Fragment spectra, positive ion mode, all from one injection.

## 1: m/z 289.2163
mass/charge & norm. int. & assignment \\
67.0544 & 2874 & C5H7+ \\
69.0699 & 1849 & C5H9+ \\
79.0543 & 2051 & C6H7+ \\
81.0699 & 4817 & C6H9+ \\
91.0543 & 2057 & C7H7+ (C12H22O2 lost) \\
93.0699 & 3489 & C7H9+ (C12H20O2 lost) \\
95.0855 & 4990 & C7H11+ (C12H18O2 lost) \\
105.0699 & 4314 & C8H9+ (C11H20O2 lost) \\
107.0854 & 4812 & C8H11+ (C11H18O2 lost) \\
109.1010 & 2373 & C8H13+ (C11H16O2 lost) \\
113.0597 & 3252 & C6H9O2+ (C13H20 lost) \\
119.0853 & 2571 & C9H11+ (C10H18O2 lost) \\
131.0855 & 2090 & C10H11+ (C9H18O2 lost) \\
133.1013 & 2432 & C10H13+ (C9H16O2 lost) \\
135.1167 & 1852 & C10H15+ (C9H14O2 lost) \\
143.0855 & 1986 & C11H11+ (C8H18O2 lost) \\
145.1008 & 4468 & C11H13+ (C8H16O2 lost) \\
147.1166 & 2357 & C11H15+ (C8H14O2 lost) \\
157.1012 & 2847 & C12H13+ (C7H16O2 lost) \\
159.1172 & 3748 & C12H15+ (C7H14O2 lost) \\
171.1168 & 1949 & C13H15+ (C6H14O2 lost) \\
173.1324 & 1649 & C13H17+ (C6H12O2 lost) \\
175.1124 & 1436 & C12H15O+ (C7H14O lost) \\
197.1323 & 2334 &  \\
253.1954 & 9331 & C19H25+ (2 H2O lost) \\
271.1696 & 4458 &  \\
271.2054 & 10000 & C19H27O+ (H2O lost) \\
289.2159 & 7661 & C19H29O2+ precursor \\
-> The ion is C19H29O2+. Class: Steroids and steroid derivatives. Confidence 1.00. Retention 8 s.

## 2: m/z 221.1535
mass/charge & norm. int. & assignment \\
55.0544 & 2664 & C4H7+ (C10H14O2 lost) \\
57.0701 & 2905 & C4H9+ (C10H12O2 lost) \\
67.0543 & 7646 & C5H7+ (C9H14O2 lost) \\
69.0699 & 2435 & C5H9+ (C9H12O2 lost) \\
73.0285 & 2008 & C3H5O2+ (C11H16 lost) \\
79.0546 & 3386 & C6H7+ (C8H14O2 lost) \\
81.0699 & 8604 & C6H9+ (C8H12O2 lost) \\
83.0855 & 2549 & C6H11+ (C8H10O2 lost) \\
91.0538 & 4746 & C7H7+ (C7H14O2 lost) \\
93.0697 & 3843 & C7H9+ (C7H12O2 lost) \\
95.0855 & 10000 & C7H11+ (C7H10O2 lost) \\
97.0282 & 3767 & C5H5O2+ (C9H16 lost) \\
105.0697 & 5190 & C8H9+ (C6H12O2 lost) \\
107.0492 & 7524 & C7H7O+ (C7H14O lost) \\
107.0852 & 2671 & C8H11+ (C6H10O2 lost) \\
109.0650 & 2034 & C7H9O+ (C7H12O lost) \\
109.1010 & 5156 & C8H13+ (C6H8O2 lost) \\
119.0856 & 4941 & C9H11+ (C5H10O2 lost) \\
121.0646 & 3120 & C8H9O+ (C6H12O lost) \\
133.1010 & 3672 & C10H13+ (C4H8O2 lost) \\
136.0753 & 2542 &  \\
147.0802 & 1968 & C10H11O+ (C4H10O lost) \\
161.0959 & 2467 & C11H13O+ (C3H8O lost) \\
161.1326 & 1989 & C12H17+ (C2H4O2 lost) \\
175.1478 & 2264 & C13H19+ (CH2O2 lost) \\
196.0061 & 2266 &  \\
203.1066 & 2249 &  \\
221.1549 & 2542 & C14H21O2+ precursor \\
-> The ion is best explained as C14H21O2+. Retention 8 s.

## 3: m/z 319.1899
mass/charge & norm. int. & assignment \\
67.0542 & 2168 & C5H7+ \\
79.0543 & 2115 & C6H7+ \\
81.0701 & 5684 & C6H9+ \\
91.0541 & 2988 & C7H7+ \\
93.0699 & 5024 & C7H9+ \\
95.0857 & 5161 & C7H11+ \\
105.0700 & 4292 & C8H9+ \\
107.0855 & 2422 & C8H11+ \\
109.1012 & 2096 & C8H13+ \\
119.0854 & 3247 & C9H11+ \\
121.1011 & 2705 & C9H13+ (C10H14O4 lost) \\
131.0857 & 2634 & C10H11+ (C9H16O4 lost) \\
133.1012 & 2358 & C10H13+ (C9H14O4 lost) \\
135.1169 & 2314 & C10H15+ (C9H12O4 lost) \\
143.0852 & 2340 & C11H11+ (C8H16O4 lost) \\
145.1012 & 1268 & C11H13+ (C8H14O4 lost) \\
147.0804 & 2015 &  \\
147.1165 & 2109 & C11H15+ (C8H12O4 lost) \\
157.1013 & 2156 & C12H13+ (C7H14O4 lost) \\
159.1169 & 2494 & C12H15+ (C7H12O4 lost) \\
175.1123 & 1843 &  \\
255.1748 & 1281 & C18H23O+ (CH2O2 + H2O lost) \\
265.1591 & 2025 & C19H21O+ (3 H2O lost) \\
283.1692 & 4875 & C19H23O2+ (2 H2O lost) \\
283.2413 & 2668 &  \\
301.1794 & 9321 & C19H25O3+ (H2O lost) \\
301.2505 & 1960 &  \\
319.1913 & 10000 & C19H27O4+ precursor \\
-> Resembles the [M+H-H2O]+ spectrum of Gitoxigenin (CC12CCC(O)CC1CCC1C2CCC2(C)C(C3=CC(=O)OC3)C(O)CC12O, m/z 373.2373); the precursor differs by -C4H6. That gives C19H27O4+. The scaffold is a hypothesis. Retention 8 s.

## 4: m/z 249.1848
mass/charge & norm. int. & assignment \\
55.0546 & 1567 & C4H7+ (C12H18O2 lost) \\
57.0701 & 3044 & C4H9+ (C12H16O2 lost) \\
67.0544 & 3381 & C5H7+ (C11H18O2 lost) \\
69.0700 & 1394 & C5H9+ (C11H16O2 lost) \\
79.0540 & 1235 & C6H7+ (C10H18O2 lost) \\
81.0700 & 4854 & C6H9+ (C10H16O2 lost) \\
91.0544 & 3274 & C7H7+ (C9H18O2 lost) \\
93.0699 & 1995 & C7H9+ (C9H16O2 lost) \\
95.0488 & 818 & C6H7O+ (C10H18O lost) \\
95.0855 & 5151 & C7H11+ (C9H14O2 lost) \\
97.1013 & 673 & C7H13+ (C9H12O2 lost) \\
105.0698 & 2810 & C8H9+ (C8H16O2 lost) \\
107.0494 & 614 & C7H7O+ (C9H18O lost) \\
107.0853 & 836 & C8H11+ (C8H14O2 lost) \\
109.1013 & 2056 & C8H13+ (C8H12O2 lost) \\
119.0856 & 1471 & C9H11+ (C7H14O2 lost) \\
120.0807 & 780 &  \\
121.0646 & 2137 & C8H9O+ (C8H16O lost) \\
131.0856 & 647 & C10H11+ (C6H14O2 lost) \\
133.1008 & 631 & C10H13+ (C6H12O2 lost) \\
137.0597 & 2067 & C8H9O2+ (C8H16 lost) \\
145.1016 & 573 & C11H13+ (C5H12O2 lost) \\
157.1010 & 580 &  \\
161.0961 & 1388 & C11H13O+ (C5H12O lost) \\
193.1224 & 3572 & C12H17O2+ (C4H8 lost) \\
220.9841 & 765 &  \\
231.1380 & 1548 &  \\
249.1850 & 10000 & C16H25O2+ precursor \\
-> Ion C16H25O2+; neutral C16H24O2, RDBE 5; structure open. Retention 9 s.

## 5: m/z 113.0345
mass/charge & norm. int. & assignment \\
53.0025 & 369 & C3HO+ (CH4N2O lost) \\
57.0338 & 155 &  \\
67.0292 & 244 &  \\
67.0544 & 369 &  \\
68.0132 & 230 &  \\
68.0496 & 234 &  \\
69.0336 & 5640 &  \\
70.0288 & 6499 & C3H4NO+ (HNCO lost) \\
95.0240 & 660 & C4H3N2O+ (H2O lost) \\
95.0855 & 140 &  \\
96.0080 & 4001 & C4H2NO2+ (NH3 lost) \\
96.0442 & 196 &  \\
113.0345 & 10000 & C4H5N2O2+ precursor \\
-> The ion is C4H5N2O2+. Class: Diazines. May be an in-source fragment. Confidence 1.00. Retention 10 s.

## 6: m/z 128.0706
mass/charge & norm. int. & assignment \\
55.0546 & 2671 & C4H7+ (C2H3NO2 lost) \\
56.0497 & 203 &  \\
57.0450 & 1705 &  \\
70.0653 & 352 &  \\
82.0651 & 10000 & C5H8N+ (CH2O2 lost) \\
86.0600 & 807 & C4H8NO+ (C2H2O lost) \\
100.0757 & 1405 & C5H10NO+ (CO lost) \\
110.0601 & 253 &  \\
111.0270 & 480 &  \\
128.0707 & 3477 & C6H10NO2+ precursor \\
-> The ion is C6H10NO2+. Confidence 1.00. Retention 10 s.

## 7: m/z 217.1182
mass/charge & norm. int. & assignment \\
55.0545 & 2251 & C4H7+ (C5H10N2O4 lost) \\
67.0543 & 1494 & C5H7+ (C4H10N2O4 lost) \\
69.0701 & 1113 & C5H9+ (C4H8N2O4 lost) \\
70.0652 & 3562 & C4H8N+ (C5H9NO4 lost) \\
72.0808 & 10000 & C4H10N+ (C5H7NO4 lost) \\
73.0285 & 1111 & C3H5O2+ (C6H12N2O2 lost) \\
79.0543 & 1417 & C6H7+ (C3H10N2O4 lost) \\
81.0697 & 1412 & C6H9+ (C3H8N2O4 lost) \\
84.0809 & 2246 & C5H10N+ (C4H7NO4 lost) \\
85.0285 & 555 & C4H5O2+ (C5H12N2O2 lost) \\
86.0600 & 617 & C4H8NO+ (C5H9NO3 lost) \\
86.0963 & 2703 & C5H12N+ (C4H5NO4 lost) \\
87.0441 & 668 & C4H7O2+ (C5H10N2O2 lost) \\
91.0541 & 2983 & C7H7+ (C2H10N2O4 lost) \\
93.0699 & 659 & C7H9+ (C2H8N2O4 lost) \\
95.0854 & 627 & C7H11+ (C2H6N2O4 lost) \\
105.0698 & 2971 & C8H9+ (CH8N2O4 lost) \\
107.0853 & 576 & C8H11+ (CH6N2O4 lost) \\
111.0440 & 1827 & C6H7O2+ (C3H10N2O2 lost) \\
119.0853 & 1222 &  \\
133.1011 & 1129 &  \\
143.0853 & 1284 &  \\
144.0809 & 2103 &  \\
147.1170 & 1030 &  \\
155.0702 & 1652 & C8H11O3+ (CH6N2O lost) \\
157.1007 & 1149 &  \\
199.0144 & 1179 &  \\
199.1489 & 1139 &  \\
-> The ion is C9H17N2O4+. Confidence 0.93. Retention 11 s.

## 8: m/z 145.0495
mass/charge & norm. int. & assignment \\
53.0390 & 1007 & C4H5+ (C2H4O4 lost) \\
55.0182 & 528 & C3H3O+ (C3H6O3 lost) \\
55.0546 & 230 &  \\
57.0338 & 519 & C3H5O+ (C3H4O3 lost) \\
62.9293 & 499 &  \\
69.0336 & 361 &  \\
71.0492 & 3713 & C4H7O+ (C2H2O3 lost) \\
81.0335 & 1294 & C5H5O+ (CH2O2 + H2O lost) \\
83.0127 & 267 &  \\
85.0284 & 775 & C4H5O2+ (C2H4O2 lost) \\
86.0962 & 214 &  \\
99.0441 & 10000 & C5H7O2+ (CH2O2 lost) \\
99.0996 & 554 &  \\
100.0755 & 208 &  \\
103.9555 & 646 &  \\
117.0699 & 268 &  \\
121.9662 & 2903 &  \\
122.0193 & 1461 &  \\
127.0390 & 1927 & C6H7O3+ (H2O lost) \\
145.0499 & 1366 & C6H9O4+ precursor \\
-> The ion is C6H9O4+. Confidence 1.00. Retention 14 s.

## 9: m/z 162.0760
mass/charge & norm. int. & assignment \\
56.0498 & 1431 & C3H6N+ (C3H6O4 lost) \\
60.0810 & 1603 &  \\
84.0444 & 10000 & C4H6NO+ (C2H6O3 lost) \\
85.0284 & 992 & C4H5O2+ (C2H7NO2 lost) \\
86.0139 & 442 &  \\
102.0550 & 238 & C4H8NO2+ (C2H4O2 lost) \\
102.0913 & 781 &  \\
103.0389 & 2164 & C4H7O3+ (C2H5NO lost) \\
104.0246 & 328 &  \\
116.0253 & 234 &  \\
116.0706 & 4331 & C5H10NO2+ (CH2O2 lost) \\
130.0499 & 2004 & C5H8NO3+ (CH4O lost) \\
133.0344 & 215 &  \\
134.0357 & 2002 &  \\
145.0495 & 634 & C6H9O4+ (NH3 lost) \\
162.0760 & 542 & C6H12NO4+ precursor \\
-> Tentative: Glutamic acid gamma methyl ester (C6H11NO4, [M+H]+), COC(=O)CCC(N)C(=O)O, or a close isomer. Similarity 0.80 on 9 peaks. Retention 16 s.

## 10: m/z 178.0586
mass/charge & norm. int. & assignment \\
56.9651 & 71 &  \\
60.0559 & 89 &  \\
62.9820 & 1401 &  \\
70.0653 & 300 & C4H8N+ (C2HN2NaO2 lost) \\
71.0685 & 224 &  \\
114.0218 & 57 &  \\
116.9925 & 65 &  \\
117.9875 & 150 &  \\
119.0782 & 54 &  \\
132.0049 & 80 &  \\
132.0196 & 54 &  \\
132.9870 & 64 &  \\
133.0372 & 2181 & C5H6N2NaO+ (CH3NO lost) \\
134.0690 & 226 & C5H9N3Na+ (CO2 lost) \\
134.9814 & 64 &  \\
160.0272 & 156 &  \\
160.0483 & 156 & C6H7N3NaO+ (H2O lost) \\
160.9820 & 580 &  \\
178.0587 & 10000 & C6H9N3NaO2+ precursor \\
-> histidine, NC(Cc1c[nH]cn1)C(=O)O; C6H9N3O2, [M+Na]+. No standard was run. Class: Carboxylic acids and derivatives. Confidence 0.93. Retention 17 s.
Ranked candidates for C6H9N3O2 [M+Na]+: histidine, NC(Cc1c[nH]cn1)C(=O)O: 93%; something else: 7%

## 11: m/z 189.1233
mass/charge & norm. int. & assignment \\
55.0545 & 853 & C4H7+ (C4H10N2O3 lost) \\
60.0810 & 1469 & C3H10N+ (C5H7NO3 lost) \\
69.0699 & 237 &  \\
70.0652 & 861 & C4H8N+ (C4H9NO3 lost) \\
72.0808 & 10000 & C4H10N+ (C4H7NO3 lost) \\
74.0713 & 226 &  \\
84.0807 & 5791 & C5H10N+ (C3H7NO3 lost) \\
86.0964 & 3164 & C5H12N+ (C3H5NO3 lost) \\
101.0091 & 247 &  \\
101.0196 & 1185 &  \\
116.0706 & 272 &  \\
118.0862 & 1459 & C5H12NO2+ (C3H5NO lost) \\
119.0301 & 1173 &  \\
126.0913 & 357 &  \\
129.0033 & 353 &  \\
129.0144 & 979 &  \\
130.0499 & 294 &  \\
130.0862 & 2460 & C6H12NO2+ (C2H5NO lost) \\
143.0412 & 211 &  \\
143.1178 & 453 & C7H15N2O+ (CH2O2 lost) \\
147.0249 & 2034 &  \\
161.0518 & 545 &  \\
166.0019 & 295 &  \\
189.1230 & 487 & C8H17N2O3+ precursor \\
-> Likely formula C8H16N2O3 ([M+H]+, ion C8H17N2O3+). Class: Carboxylic acids and derivatives. Confidence 0.98. Retention 18 s.
Ranked candidates for C8H16N2O3 [M+H]+: Val-L-Ala, CC(NC(=O)C(N)C(C)C)C(=O)O: 7%; Ala-Val, CC(N)C(=O)NC(C(=O)O)C(C)C: 3%; something else: 90%

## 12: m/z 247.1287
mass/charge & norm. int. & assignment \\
55.0545 & 1046 & C4H7+ (C6H12N2O5 lost) \\
70.0652 & 2249 &  \\
72.0808 & 10000 & C4H10N+ (C6H9NO5 lost) \\
73.0841 & 261 &  \\
84.0444 & 1412 & C4H6NO+ (C6H13NO4 lost) \\
84.0807 & 481 &  \\
86.0964 & 3716 &  \\
87.0997 & 211 &  \\
102.0549 & 370 & C4H8NO2+ (C6H11NO3 lost) \\
104.1069 & 427 &  \\
112.0242 & 227 &  \\
116.0705 & 209 &  \\
118.0862 & 787 &  \\
130.0348 & 370 &  \\
130.0499 & 677 & C5H8NO3+ (C5H11NO2 lost) \\
133.0347 & 242 &  \\
148.0604 & 1959 & C5H10NO4+ (C5H9NO lost) \\
158.0298 & 272 &  \\
183.1128 & 208 &  \\
186.0609 & 252 &  \\
187.0626 & 631 &  \\
201.0725 & 316 &  \\
201.1077 & 367 &  \\
205.0733 & 257 &  \\
219.0827 & 303 &  \\
229.0321 & 228 &  \\
229.1011 & 643 &  \\
247.1263 & 728 & C10H19N2O5+ precursor \\
-> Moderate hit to Val-Glu, CC(C)C(N)C(=O)NC(CCC(=O)O)C(=O)O; C10H18N2O5 as [M+H]+. The formula is firmer than the structure. Belongs to Organic acids and derivatives > Carboxylic acids and derivatives. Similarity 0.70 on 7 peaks. Retention 19 s.

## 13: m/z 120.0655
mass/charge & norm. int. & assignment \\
56.0498 & 6885 & C3H6N+ (CH2O2 + H2O lost) \\
57.0338 & 429 & C3H5O+ (CH5NO2 lost) \\
60.0446 & 602 & C2H6NO+ (C2H4O2 lost) \\
72.0808 & 796 &  \\
74.0600 & 10000 & C3H8NO+ (CH2O2 lost) \\
84.0444 & 500 & C4H6NO+ (2 H2O lost) \\
102.0549 & 2424 & C4H8NO2+ (H2O lost) \\
102.0913 & 1075 &  \\
103.0542 & 1006 &  \\
120.0655 & 602 & C4H10NO3+ precursor \\
-> The ion is C4H10NO3+. Class: Carboxylic acids and derivatives. Confidence 1.00. Retention 20 s.

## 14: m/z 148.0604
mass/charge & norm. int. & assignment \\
56.0498 & 506 & C3H6N+ (C2H4O4 lost) \\
60.0811 & 257 &  \\
74.0059 & 361 &  \\
84.0444 & 10000 & C4H6NO+ (CH2O2 + H2O lost) \\
84.0808 & 1071 &  \\
85.0284 & 209 &  \\
85.0477 & 425 &  \\
85.0840 & 3354 &  \\
102.0550 & 2471 & C4H8NO2+ (CH2O2 lost) \\
130.0499 & 1578 & C5H8NO3+ (H2O lost) \\
131.0534 & 214 &  \\
131.0898 & 886 &  \\
148.0604 & 394 & C5H10NO4+ precursor \\
-> glutamic acid, NC(CCC(=O)O)C(=O)O; C5H9NO4, [M+H]+. No standard was run. Class: Carboxylic acids and derivatives. Confidence 0.90. Retention 20 s.
Ranked candidates for C5H9NO4 [M+H]+: glutamic acid, NC(CCC(=O)O)C(=O)O: 90%; something else: 10%

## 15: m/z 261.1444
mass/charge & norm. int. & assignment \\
69.0700 & 433 & C5H9+ (C6H12N2O5 lost) \\
72.0808 & 217 & C4H10N+ (C7H11NO5 lost) \\
84.0444 & 760 & C4H6NO+ (C7H15NO4 lost) \\
84.0808 & 1729 & C5H10N+ (C6H11NO5 lost) \\
85.0840 & 229 &  \\
86.0964 & 10000 & C5H12N+ (C6H9NO5 lost) \\
87.0997 & 380 &  \\
102.0549 & 253 & C4H8NO2+ (C7H13NO3 lost) \\
129.1022 & 652 & C6H13N2O+ (C5H8O4 lost) \\
130.0352 & 240 &  \\
130.0499 & 645 & C5H8NO3+ (C6H13NO2 lost) \\
130.0863 & 453 & C6H12NO2+ (C5H9NO3 lost) \\
147.0764 & 292 & C5H11N2O3+ (C6H10O2 lost) \\
147.1127 & 392 & C6H15N2O2+ (C5H6O3 lost) \\
148.0604 & 1694 & C5H10NO4+ (C6H11NO lost) \\
201.0785 & 768 &  \\
215.1226 & 246 &  \\
219.0891 & 420 &  \\
243.1177 & 264 &  \\
261.1448 & 1058 & C11H21N2O5+ precursor \\
-> C11H20N2O5, [M+H]+: Leu-Glu or an isomer (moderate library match). CC(C)CC(N)C(=O)NC(CCC(=O)O)C(=O)O. Class: Organic acids and derivatives > Carboxylic acids and derivatives. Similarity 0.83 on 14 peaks. Retention 21 s.

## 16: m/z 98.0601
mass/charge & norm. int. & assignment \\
53.0390 & 422 & C4H5+ (CH3NO lost) \\
55.0181 & 200 & C3H3O+ (C2H5N lost) \\
55.0546 & 2104 & C4H7+ (HNCO lost) \\
56.0498 & 782 & C3H6N+ (C2H2O lost) \\
56.9651 & 372 &  \\
68.0496 & 365 & C4H6N+ (CH2O lost) \\
69.0336 & 535 & C4H5O+ (CH3N lost) \\
69.0574 & 525 &  \\
70.0288 & 357 & C3H4NO+ (C2H4 lost) \\
70.0652 & 4246 & C4H8N+ (CO lost) \\
80.0496 & 536 & C5H6N+ (H2O lost) \\
81.0335 & 471 & C5H5O+ (NH3 lost) \\
81.0699 & 170 &  \\
83.0366 & 116 &  \\
98.0601 & 10000 & C5H8NO+ precursor \\
-> The ion is C5H8NO+. Confidence 1.00. Retention 22 s.

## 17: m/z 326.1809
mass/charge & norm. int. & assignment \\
70.0651 & 421 & C4H8N+ \\
72.0808 & 330 &  \\
83.0603 & 531 & C4H7N2+ \\
86.0964 & 4573 & C5H12N+ \\
93.0447 & 373 &  \\
95.0604 & 549 & C5H7N2+ \\
104.1069 & 1484 & C5H14NO+ \\
110.0712 & 10000 & C5H8N3+ \\
122.0712 & 852 & C6H8N3+ \\
132.1019 & 2280 & C6H14NO2+ (C8H10N4O2 lost) \\
136.0758 & 242 &  \\
138.0661 & 224 &  \\
143.1179 & 305 &  \\
150.0663 & 227 &  \\
156.0767 & 2406 & C6H10N3O2+ (C8H14N2O2 lost) \\
167.0927 & 528 & C7H11N4O+ (C7H13NO3 lost) \\
178.0611 & 558 & C8H8N3O2+ (C6H16N2O2 lost) \\
178.1336 & 621 & C10H16N3+ (C4H8N2O4 lost) \\
182.9901 & 266 &  \\
195.0878 & 957 & C8H11N4O2+ (C6H13NO2 lost) \\
209.1042 & 240 &  \\
213.0985 & 312 &  \\
223.1552 & 876 & C11H19N4O+ (C3H5NO3 lost) \\
227.0641 & 278 &  \\
237.1344 & 259 &  \\
251.1501 & 1165 & C12H19N4O2+ (C2H5NO2 lost) \\
291.1447 & 321 &  \\
326.1819 & 2335 & C14H24N5O4+ precursor \\
-> Likely formula C14H23N5O4 ([M+H]+, ion C14H24N5O4+). Class: Polypeptides. Confidence 0.97. Retention 24 s.

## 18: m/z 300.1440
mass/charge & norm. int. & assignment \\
70.0652 & 968 & C4H8N+ \\
72.0808 & 287 &  \\
84.0807 & 302 &  \\
86.0963 & 416 & C5H12N+ \\
91.0542 & 383 &  \\
93.0699 & 748 & C7H9+ \\
103.0541 & 431 & C8H7+ (C6H15NO6 lost) \\
110.0713 & 434 &  \\
116.0705 & 213 &  \\
121.0648 & 10000 & C8H9O+ (C6H13NO5 lost) \\
141.0508 & 213 &  \\
144.0656 & 262 &  \\
150.0912 & 1109 & C9H12NO+ (C5H10O5 lost) \\
162.0760 & 421 & C6H12NO4+ (C8H10O2 lost) \\
187.0563 & 335 &  \\
264.1230 & 326 &  \\
282.1335 & 6641 & C14H20NO5+ (H2O lost) \\
300.1437 & 1764 & C14H22NO6+ precursor \\
-> Likely formula C14H21NO6 ([M+H]+, ion C14H22NO6+). Confidence 0.96. Retention 24 s.
Ranked candidates for C14H21NO6 [M+H]+: Oc1ccc(CCNCC2(O)OCC(O)C(O)C2O)cc1 (in silico): 6%; OCC1OC(O)(CNCCc2ccc(O)cc2)C(O)C1O (in silico): 5%; something else: 89%

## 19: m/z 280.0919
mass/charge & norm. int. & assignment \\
60.0810 & 305 & C3H10N+ protonated trimethylamine \\
71.0729 & 232 &  \\
86.0964 & 2610 & C5H12N+ (C3H8NaO6P lost) \\
104.1070 & 9058 & C5H14NO+ choline \\
120.0807 & 321 &  \\
221.0186 & 10000 & C5H11NaO6P+ from *CCOP(=O)([O-])OCC(O)CO \\
280.0921 & 7666 & C8H20NNaO6P+ precursor \\
-> [M+Na]+ of Glycero-3-phosphocholine (C8H20NO6P); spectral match. O=P([O-])(OCC[N+](C)(C)C)OCC(O)CO. Class: Lipids and lipid-like molecules > Glycerophospholipids. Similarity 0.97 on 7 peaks. Retention 26 s.

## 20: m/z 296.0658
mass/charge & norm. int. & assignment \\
60.0810 & 322 &  \\
71.0730 & 261 &  \\
86.0964 & 2290 & C5H12N+ \\
104.1070 & 10000 & C5H14NO+ choline \\
120.0807 & 359 &  \\
121.0841 & 336 &  \\
236.9925 & 3406 & C5H11KO6P+ from *CCOP(=O)([O-])OCC(O)CO \\
296.0660 & 5283 & C8H20KNO6P+ precursor \\
-> Glycero-3-phosphocholine, C[N+](C)(C)CCOP(=O)([O-])OCC(O)CO; C8H20NO6P, [M+K]+. No standard was run. Class: Glycerophospholipids. Confidence 0.95. Retention 26 s.
Ranked candidates for C8H20NO6P [M+K]+: Glycero-3-phosphocholine, C[N+](C)(C)CCOP(=O)([O-])OCC(O)CO: 95%; something else: 5%

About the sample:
Organism or sample type: Mus musculus
MS platform: Q Exactive
Material: small intestine contents
Time: 12 days post infection
Treatment: Trypanosoma cruzi infection
Method: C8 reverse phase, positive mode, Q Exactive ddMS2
Data set: Mice GIMap Small-Intestine Positive
